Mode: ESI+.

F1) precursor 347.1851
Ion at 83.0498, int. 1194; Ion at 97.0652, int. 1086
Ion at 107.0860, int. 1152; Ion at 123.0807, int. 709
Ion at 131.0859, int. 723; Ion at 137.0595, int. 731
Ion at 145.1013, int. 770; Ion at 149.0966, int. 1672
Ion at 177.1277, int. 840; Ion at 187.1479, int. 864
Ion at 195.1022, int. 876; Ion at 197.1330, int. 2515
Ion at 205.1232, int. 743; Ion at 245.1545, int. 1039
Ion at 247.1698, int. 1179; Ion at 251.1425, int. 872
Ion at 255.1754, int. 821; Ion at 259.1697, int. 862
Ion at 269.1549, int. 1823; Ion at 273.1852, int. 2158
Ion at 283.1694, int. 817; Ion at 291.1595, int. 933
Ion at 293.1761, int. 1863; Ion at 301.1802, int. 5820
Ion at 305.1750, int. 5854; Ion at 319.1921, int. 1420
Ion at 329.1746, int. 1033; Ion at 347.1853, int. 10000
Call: Composition C20H27O5+; not identified further. Eluted at 5.5 min.

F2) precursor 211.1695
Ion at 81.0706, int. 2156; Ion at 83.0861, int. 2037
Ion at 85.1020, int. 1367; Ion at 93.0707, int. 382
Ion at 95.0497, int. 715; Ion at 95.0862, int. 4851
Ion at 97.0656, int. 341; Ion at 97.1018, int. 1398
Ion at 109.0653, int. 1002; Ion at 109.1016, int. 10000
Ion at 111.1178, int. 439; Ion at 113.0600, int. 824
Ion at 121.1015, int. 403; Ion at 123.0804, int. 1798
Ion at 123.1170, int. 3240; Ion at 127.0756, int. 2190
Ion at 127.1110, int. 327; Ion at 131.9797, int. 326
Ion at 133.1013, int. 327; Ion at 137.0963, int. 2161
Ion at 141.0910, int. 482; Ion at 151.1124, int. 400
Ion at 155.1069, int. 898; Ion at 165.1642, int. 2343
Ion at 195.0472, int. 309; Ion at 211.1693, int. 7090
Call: Peaks explained: 165.1642 C12H21+, 123.1170 C9H15+, 109.1016 C8H13+, 95.0862 C7H11+. C13H23O2+; most likely C13H22O2 as [M+H]+. No structure assigned. Eluted at 5.9 min.

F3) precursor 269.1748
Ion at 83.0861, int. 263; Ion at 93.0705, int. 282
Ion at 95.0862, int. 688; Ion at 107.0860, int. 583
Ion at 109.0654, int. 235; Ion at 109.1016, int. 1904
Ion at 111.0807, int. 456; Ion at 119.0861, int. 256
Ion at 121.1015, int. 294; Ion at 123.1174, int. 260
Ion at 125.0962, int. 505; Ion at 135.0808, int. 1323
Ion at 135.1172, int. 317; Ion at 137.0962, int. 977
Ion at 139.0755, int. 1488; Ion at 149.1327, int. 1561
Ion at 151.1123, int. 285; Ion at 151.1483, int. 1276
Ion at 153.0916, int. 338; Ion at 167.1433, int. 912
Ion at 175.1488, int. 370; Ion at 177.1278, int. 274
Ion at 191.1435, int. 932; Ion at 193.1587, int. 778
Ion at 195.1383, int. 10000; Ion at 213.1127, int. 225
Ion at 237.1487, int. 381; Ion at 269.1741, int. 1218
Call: C15H25O4+; most likely C15H24O4 as [M+H]+. No structure assigned. Eluted at 5.5 min.

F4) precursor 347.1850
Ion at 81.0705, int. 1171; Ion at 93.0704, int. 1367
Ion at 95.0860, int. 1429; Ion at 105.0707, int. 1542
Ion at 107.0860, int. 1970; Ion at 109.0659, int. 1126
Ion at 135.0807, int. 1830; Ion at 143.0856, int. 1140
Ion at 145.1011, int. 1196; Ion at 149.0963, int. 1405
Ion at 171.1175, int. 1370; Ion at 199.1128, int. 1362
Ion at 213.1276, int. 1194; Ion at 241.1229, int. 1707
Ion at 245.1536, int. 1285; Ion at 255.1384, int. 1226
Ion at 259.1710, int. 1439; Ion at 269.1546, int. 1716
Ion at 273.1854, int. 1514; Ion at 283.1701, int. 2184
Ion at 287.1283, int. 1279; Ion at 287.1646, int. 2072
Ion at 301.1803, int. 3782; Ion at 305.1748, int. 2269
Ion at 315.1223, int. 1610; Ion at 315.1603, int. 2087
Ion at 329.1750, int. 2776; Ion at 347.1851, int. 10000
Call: Composition C20H27O5+; not identified further. Eluted at 5.0 min.

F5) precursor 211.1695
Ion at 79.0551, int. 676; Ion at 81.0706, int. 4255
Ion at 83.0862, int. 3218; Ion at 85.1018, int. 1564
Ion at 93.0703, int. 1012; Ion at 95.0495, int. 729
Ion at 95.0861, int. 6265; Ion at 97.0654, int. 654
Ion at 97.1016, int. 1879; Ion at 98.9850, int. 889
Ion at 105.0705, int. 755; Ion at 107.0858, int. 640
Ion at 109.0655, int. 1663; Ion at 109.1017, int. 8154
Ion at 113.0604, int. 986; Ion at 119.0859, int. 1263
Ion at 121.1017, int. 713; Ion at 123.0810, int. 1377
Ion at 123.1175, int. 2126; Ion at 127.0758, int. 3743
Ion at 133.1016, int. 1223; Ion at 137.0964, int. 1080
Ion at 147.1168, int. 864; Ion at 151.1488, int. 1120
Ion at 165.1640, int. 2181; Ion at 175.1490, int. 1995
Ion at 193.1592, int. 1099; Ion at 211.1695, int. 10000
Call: Composition C13H23O2+; not identified further. Eluted at 6.0 min.

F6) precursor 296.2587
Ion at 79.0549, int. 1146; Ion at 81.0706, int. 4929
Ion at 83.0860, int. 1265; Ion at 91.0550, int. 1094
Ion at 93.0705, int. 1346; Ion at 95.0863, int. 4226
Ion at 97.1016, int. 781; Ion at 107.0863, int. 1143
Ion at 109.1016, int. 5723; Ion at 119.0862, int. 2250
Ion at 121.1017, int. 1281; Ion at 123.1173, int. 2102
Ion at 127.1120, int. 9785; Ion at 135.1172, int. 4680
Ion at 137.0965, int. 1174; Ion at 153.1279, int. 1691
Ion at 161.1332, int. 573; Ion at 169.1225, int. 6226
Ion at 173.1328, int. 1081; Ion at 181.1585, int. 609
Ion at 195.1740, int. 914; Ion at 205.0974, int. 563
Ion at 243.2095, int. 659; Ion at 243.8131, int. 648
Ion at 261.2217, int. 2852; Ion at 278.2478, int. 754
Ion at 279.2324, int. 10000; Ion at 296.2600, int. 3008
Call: Composition C18H34NO2+; not identified further. Eluted at 6.0 min.

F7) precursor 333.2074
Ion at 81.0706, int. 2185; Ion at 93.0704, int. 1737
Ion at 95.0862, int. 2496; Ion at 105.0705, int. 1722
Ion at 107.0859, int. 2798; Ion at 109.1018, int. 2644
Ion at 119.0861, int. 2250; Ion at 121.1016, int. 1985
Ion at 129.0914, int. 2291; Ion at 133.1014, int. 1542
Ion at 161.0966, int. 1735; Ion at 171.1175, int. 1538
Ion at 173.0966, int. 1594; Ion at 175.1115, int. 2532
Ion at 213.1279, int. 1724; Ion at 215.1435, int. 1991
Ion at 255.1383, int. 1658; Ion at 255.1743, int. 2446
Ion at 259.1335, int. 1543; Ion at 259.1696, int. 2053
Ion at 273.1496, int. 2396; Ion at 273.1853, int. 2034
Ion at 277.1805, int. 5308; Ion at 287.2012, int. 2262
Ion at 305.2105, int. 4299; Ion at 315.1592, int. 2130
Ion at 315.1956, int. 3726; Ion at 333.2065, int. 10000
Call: Main product ions: 315.1956 C20H27O3+, 277.1805 C17H25O3+, 255.1743 C18H23O+, 109.1018 C8H13+, 107.0859 C8H11+, 95.0862 C7H11+. Composition C20H29O4+; not identified further. Eluted at 5.0 min.

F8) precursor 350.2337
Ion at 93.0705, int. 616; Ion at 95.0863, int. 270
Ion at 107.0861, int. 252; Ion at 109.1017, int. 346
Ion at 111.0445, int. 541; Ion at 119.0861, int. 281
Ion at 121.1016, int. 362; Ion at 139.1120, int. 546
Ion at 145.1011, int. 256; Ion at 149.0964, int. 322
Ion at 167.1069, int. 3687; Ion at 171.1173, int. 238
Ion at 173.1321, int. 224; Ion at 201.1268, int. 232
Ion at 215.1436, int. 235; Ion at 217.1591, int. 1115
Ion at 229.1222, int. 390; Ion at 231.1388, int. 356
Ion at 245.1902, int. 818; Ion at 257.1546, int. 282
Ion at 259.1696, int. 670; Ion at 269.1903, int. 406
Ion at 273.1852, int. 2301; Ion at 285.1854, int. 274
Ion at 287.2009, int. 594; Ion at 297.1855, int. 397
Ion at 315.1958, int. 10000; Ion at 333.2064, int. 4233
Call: Assigned ions: 333.2064 C20H29O4+, 315.1958 C20H27O3+, 273.1852 C18H25O2+, 167.1069 C10H15O2+. C20H32NO4+; most likely C20H28O4 as [M+NH4]+. No structure assigned. Eluted at 5.2 min.

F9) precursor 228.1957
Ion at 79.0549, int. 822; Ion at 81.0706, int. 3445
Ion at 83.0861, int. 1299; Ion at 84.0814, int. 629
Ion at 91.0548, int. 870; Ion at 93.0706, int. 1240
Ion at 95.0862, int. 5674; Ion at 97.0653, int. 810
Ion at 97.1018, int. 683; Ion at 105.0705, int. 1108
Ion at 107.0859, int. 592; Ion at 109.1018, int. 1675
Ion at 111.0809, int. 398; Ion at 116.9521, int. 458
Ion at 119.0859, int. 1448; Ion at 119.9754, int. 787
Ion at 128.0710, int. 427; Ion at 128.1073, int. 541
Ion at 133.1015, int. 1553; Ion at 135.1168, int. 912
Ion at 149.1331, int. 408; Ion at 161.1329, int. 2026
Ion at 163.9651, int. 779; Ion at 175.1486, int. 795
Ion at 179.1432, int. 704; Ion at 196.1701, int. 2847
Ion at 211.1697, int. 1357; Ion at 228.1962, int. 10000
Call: C13H26NO2+; most likely C13H25NO2 as [M+H]+. No structure assigned. Eluted at 4.8 min.

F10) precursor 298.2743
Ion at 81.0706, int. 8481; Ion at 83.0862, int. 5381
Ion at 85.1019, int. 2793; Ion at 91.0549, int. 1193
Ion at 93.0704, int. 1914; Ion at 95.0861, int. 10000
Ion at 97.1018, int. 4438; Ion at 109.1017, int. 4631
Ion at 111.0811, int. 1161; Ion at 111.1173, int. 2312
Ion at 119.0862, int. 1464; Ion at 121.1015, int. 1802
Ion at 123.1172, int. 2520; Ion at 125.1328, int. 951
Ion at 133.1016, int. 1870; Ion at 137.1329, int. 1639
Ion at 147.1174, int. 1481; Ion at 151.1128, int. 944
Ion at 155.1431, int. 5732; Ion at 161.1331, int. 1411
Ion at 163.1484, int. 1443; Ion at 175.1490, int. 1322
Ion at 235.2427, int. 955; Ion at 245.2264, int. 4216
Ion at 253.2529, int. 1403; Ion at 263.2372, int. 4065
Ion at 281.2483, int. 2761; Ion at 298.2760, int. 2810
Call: Assigned ions: 155.1431 C10H19O+, 95.0861 C7H11+, 83.0862 C6H11+, 81.0706 C6H9+. Composition C18H36NO2+; not identified further. Eluted at 6.5 min.

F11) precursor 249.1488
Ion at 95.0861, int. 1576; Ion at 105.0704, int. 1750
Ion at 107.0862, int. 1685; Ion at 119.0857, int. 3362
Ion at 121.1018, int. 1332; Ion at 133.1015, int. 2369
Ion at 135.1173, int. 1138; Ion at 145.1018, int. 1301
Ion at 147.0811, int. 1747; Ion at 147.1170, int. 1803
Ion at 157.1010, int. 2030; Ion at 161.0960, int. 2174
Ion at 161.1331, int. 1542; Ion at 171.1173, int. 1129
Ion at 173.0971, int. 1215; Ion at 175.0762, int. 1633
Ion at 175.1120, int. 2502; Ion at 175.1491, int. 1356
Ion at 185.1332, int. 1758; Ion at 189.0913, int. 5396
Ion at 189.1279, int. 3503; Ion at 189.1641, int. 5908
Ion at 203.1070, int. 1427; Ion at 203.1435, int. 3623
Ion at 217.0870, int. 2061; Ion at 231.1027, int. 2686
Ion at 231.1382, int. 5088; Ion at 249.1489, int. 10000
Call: Composition C15H21O3+; not identified further. Eluted at 4.8 min.

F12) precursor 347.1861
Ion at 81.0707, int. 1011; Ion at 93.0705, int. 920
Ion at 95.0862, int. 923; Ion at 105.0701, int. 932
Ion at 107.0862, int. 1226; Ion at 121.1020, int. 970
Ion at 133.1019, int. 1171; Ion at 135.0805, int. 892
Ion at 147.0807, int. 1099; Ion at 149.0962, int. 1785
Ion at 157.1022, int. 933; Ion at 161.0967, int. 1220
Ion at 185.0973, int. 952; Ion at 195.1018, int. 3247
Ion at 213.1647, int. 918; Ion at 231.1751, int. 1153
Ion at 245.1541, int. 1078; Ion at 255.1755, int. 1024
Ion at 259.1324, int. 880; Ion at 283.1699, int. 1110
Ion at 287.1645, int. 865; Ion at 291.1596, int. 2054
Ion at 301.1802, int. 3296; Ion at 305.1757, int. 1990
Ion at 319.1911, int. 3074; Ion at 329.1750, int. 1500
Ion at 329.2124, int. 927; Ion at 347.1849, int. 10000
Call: Composition C20H27O5+; not identified further. Eluted at 5.2 min.

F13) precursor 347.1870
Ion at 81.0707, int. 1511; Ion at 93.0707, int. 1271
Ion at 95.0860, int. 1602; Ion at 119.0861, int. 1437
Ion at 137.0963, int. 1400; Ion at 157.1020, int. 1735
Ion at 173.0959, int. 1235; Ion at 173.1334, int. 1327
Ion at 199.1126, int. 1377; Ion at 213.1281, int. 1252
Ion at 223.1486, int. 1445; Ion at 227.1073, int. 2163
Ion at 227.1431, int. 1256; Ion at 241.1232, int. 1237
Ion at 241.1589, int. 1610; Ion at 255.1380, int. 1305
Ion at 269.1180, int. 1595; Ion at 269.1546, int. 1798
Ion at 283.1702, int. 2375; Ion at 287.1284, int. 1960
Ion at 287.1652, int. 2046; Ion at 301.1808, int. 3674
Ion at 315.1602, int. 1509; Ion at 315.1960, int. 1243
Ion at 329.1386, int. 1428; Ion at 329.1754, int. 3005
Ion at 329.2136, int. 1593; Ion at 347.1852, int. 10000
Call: Peaks explained: 329.1754 C20H25O4+, 301.1808 C19H25O3+, 287.1652 C18H23O3+, 287.1284 C17H19O4+, 283.1702 C19H23O2+, 227.1073 C15H15O2+. Composition C20H27O5+; not identified further. Eluted at 4.9 min.

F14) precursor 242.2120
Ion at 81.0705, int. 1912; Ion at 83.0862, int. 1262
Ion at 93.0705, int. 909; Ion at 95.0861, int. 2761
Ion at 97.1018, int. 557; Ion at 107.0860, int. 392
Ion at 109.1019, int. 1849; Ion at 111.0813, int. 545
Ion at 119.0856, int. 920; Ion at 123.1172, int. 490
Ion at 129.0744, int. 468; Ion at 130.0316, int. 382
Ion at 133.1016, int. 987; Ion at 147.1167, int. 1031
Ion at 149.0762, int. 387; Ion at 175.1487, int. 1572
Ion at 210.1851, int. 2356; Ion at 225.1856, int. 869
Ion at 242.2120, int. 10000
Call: Composition C14H28NO2+; not identified further. Eluted at 5.1 min.

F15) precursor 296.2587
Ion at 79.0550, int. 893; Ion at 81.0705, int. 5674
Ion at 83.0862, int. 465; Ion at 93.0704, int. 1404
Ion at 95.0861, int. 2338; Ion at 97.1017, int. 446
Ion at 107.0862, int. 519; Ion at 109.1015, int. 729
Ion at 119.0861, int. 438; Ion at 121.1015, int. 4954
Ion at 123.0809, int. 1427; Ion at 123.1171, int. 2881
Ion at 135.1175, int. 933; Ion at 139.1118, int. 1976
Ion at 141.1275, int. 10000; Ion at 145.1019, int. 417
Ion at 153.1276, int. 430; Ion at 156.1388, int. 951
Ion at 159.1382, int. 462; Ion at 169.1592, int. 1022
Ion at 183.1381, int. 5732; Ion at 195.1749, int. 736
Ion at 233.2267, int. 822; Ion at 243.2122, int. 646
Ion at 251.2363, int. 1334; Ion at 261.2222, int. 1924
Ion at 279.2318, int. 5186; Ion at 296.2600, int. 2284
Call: Composition C18H34NO2+; not identified further. Eluted at 6.1 min.

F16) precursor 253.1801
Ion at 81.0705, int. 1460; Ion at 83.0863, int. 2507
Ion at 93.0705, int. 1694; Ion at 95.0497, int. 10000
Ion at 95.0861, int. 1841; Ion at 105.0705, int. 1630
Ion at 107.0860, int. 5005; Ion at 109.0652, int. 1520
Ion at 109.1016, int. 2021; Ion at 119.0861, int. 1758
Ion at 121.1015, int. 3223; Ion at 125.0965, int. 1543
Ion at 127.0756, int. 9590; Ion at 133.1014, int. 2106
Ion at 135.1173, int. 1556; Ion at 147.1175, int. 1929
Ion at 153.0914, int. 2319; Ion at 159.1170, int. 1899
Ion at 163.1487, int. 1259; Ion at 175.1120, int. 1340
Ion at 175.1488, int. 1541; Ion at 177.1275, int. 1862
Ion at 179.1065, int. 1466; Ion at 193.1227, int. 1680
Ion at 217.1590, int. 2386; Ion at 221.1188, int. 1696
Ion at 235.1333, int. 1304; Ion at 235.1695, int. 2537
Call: Fragments: 235.1695 C15H23O2+, 127.0756 C7H11O2+, 121.1015 C9H13+, 107.0860 C8H11+, 95.0497 C6H7O+, 83.0863 C6H11+. C15H25O3+; most likely C15H24O3 as [M+H]+. No structure assigned. Eluted at 5.0 min.

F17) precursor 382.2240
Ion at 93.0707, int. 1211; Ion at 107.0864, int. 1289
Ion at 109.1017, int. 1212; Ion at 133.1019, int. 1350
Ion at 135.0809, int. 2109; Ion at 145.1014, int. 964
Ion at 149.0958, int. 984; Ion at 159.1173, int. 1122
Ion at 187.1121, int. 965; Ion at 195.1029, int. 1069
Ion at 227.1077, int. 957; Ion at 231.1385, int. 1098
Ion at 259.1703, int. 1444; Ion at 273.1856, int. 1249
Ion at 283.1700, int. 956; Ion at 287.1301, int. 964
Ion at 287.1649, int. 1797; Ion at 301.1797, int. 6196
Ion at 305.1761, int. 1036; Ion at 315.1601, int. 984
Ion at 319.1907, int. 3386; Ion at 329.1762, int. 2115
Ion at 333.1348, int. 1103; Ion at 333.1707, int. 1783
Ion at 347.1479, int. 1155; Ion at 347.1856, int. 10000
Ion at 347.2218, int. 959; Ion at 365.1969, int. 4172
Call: C20H32NO6+; most likely C20H28O6 as [M+NH4]+. No structure assigned. Eluted at 4.9 min.

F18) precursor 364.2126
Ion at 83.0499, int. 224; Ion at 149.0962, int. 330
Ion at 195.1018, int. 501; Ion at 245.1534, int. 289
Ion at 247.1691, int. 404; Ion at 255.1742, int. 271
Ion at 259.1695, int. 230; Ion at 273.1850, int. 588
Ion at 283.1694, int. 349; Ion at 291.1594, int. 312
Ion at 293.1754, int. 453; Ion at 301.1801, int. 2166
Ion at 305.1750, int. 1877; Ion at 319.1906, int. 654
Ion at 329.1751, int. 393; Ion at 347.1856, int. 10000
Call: Assigned ions: 347.1856 C20H27O5+, 319.1906 C19H27O4+, 305.1750 C18H25O4+, 301.1801 C19H25O3+. C20H30NO5+; most likely C20H26O5 as [M+NH4]+. No structure assigned. Eluted at 5.0 min.

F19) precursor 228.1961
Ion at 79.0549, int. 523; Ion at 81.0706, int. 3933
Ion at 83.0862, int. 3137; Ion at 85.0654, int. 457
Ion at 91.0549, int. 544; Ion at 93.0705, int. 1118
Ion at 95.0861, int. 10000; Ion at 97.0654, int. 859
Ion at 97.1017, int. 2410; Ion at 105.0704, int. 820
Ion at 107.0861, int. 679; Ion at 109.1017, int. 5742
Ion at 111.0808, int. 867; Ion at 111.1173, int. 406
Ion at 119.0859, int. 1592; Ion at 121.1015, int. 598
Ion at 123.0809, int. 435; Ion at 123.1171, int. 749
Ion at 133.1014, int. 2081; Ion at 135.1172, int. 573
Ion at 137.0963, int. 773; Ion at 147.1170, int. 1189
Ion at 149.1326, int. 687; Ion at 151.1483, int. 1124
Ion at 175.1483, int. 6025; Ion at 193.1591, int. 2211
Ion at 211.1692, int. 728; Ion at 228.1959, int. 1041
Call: Peaks explained: 175.1483 C13H19+, 95.0861 C7H11+. Composition C13H26NO2+; not identified further. Eluted at 6.0 min.

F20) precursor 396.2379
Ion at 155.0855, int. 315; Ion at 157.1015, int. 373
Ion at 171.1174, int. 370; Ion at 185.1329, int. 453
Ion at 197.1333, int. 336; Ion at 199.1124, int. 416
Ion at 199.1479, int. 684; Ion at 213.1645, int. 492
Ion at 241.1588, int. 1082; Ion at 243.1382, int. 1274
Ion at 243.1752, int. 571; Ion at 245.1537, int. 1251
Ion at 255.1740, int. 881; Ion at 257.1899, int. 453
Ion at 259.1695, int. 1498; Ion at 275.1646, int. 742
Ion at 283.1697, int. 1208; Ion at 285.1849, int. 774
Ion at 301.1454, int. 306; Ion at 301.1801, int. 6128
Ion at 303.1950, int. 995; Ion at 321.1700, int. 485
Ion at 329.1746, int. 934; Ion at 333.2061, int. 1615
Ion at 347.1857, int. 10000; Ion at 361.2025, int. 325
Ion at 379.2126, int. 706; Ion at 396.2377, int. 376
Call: C21H34NO6+; most likely C21H30O6 as [M+NH4]+. No structure assigned. Eluted at 5.6 min.

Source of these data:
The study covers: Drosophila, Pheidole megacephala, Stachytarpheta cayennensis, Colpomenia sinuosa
Acquired on: Q Exactive
Preparation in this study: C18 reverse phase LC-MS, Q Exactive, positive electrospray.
Material: seawater dissolved organic matter
Latitude and longitude as deposited: 21.59 N, 157.95 W
Extract: methanol (100%)
Method: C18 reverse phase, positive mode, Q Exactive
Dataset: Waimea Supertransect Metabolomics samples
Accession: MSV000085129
